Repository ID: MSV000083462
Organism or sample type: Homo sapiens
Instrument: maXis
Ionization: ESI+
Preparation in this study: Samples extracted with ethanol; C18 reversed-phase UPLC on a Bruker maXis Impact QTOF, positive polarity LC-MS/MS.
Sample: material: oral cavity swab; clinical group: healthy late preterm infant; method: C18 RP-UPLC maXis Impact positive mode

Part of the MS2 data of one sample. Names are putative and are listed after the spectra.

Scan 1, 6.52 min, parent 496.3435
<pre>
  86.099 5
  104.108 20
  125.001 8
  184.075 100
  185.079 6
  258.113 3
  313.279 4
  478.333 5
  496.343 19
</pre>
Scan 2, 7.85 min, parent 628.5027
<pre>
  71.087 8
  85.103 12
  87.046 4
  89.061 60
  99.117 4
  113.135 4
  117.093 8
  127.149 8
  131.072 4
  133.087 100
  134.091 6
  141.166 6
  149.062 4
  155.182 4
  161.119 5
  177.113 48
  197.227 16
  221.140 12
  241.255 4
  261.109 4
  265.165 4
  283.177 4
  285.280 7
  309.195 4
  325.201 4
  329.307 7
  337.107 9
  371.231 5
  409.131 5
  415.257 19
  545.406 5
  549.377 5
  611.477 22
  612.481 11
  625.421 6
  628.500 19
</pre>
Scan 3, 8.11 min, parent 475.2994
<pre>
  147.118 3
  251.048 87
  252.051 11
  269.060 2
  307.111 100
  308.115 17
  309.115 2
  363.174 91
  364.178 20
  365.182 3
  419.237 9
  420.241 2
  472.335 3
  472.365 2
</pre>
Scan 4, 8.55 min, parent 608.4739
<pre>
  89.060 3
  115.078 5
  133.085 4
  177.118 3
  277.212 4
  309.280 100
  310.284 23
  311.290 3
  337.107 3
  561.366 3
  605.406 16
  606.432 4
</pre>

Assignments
1 (496.3435): LPC 16:0, C24H51NO7P, [M]+ (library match). (lysophosphatidylcholine).
Assigned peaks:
- 104.108 C5H14NO+
- 125.001 C2H6O4P+
- 478.333 C24H49NO6P+ loss of H2O
- 496.343 C24H51NO7P+ (precursor)
2 (628.5027): Level 3: related to the [M+NH4]+ ion of Polidocanol, CCCCCCCCCCCCOCCOCCOCCOCCOCCOCCOCCOCCOCCO, with +C2H4 (+28.0313 Da). So [M+NH4]+ of C32H66O10. Suggests C2H4 more (chain two carbons longer, or two methyls). The scaffold is a hypothesis.
Assigned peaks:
- 71.087 C5H11+
- 85.103 C6H13+
- 87.046 C4H7O2+
- 89.061 C4H9O2+
- 99.117 C7H15+
- 117.093 C6H13O2+
- 127.149 C9H19+
- 131.072 C6H11O3+
- 133.087 C6H13O3+
- 155.182 C11H23+
- 161.119 C8H17O3+
- 177.113 C8H17O4+
- 197.227 C14H29+
- 221.140 C10H21O5+
- 241.255 C16H33O+
- 265.165 C12H25O6+
- 283.177 C12H27O7+
- 285.280 C18H37O2+
- 329.307 C20H41O3+
- 371.231 C16H35O9+
- 415.257 C18H39O10+
- 611.477 C32H67O10+ loss of NH3
- 628.500 C32H70NO10+ (precursor)
3 (475.2994): Ion C28H44O4P+, likely [M+H]+ of C28H43O4P; structure open. Class: Organic phosphoric acids and derivatives.
Assigned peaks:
- 307.111 C16H20O4P+ loss of C12H24
- 363.174 C20H28O4P+ loss of C8H16
- 419.237 C24H36O4P+ loss of C4H8
Possible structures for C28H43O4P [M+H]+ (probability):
- bis(2,4-ditert-butylphenyl) hydrogen phosphate, CC(C)(C)c1ccc(OP(=O)(O)Oc2ccc(C(C)(C)C)cc2C(C)(C)C)c(C(C)(C)C)c1 (30%)
- bis(2,6-ditert-butylphenyl) hydrogen phosphate, CC(C)(C)c1cccc(C(C)(C)C)c1OP(=O)(O)Oc1c(C(C)(C)C)cccc1C(C)(C)C (7%)
- CC(C)(C)CC(C)(C)c1ccc(OP(=O)(O)Oc2ccc(C(C)(C)CC(C)(C)C)cc2)cc1 (4%)
- bis(3,5-ditert-butylphenyl) hydrogen phosphate, CC(C)(C)c1cc(OP(=O)(O)Oc2cc(C(C)(C)C)cc(C(C)(C)C)c2)cc(C(C)(C)C)c1 (3%)
- none of these (56%)
4 (608.4739): Ion C32H66NO9+, likely [M+NH4]+ of C32H62O9; structure open.
Assigned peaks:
- 309.280 C20H37O2+
Possible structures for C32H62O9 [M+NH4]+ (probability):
- CCCCCCCCC=CCCCCCCCC(=O)OCCOCCOCCOCCOCCOCCOCCO (in silico) (19%)
- none of these (81%)
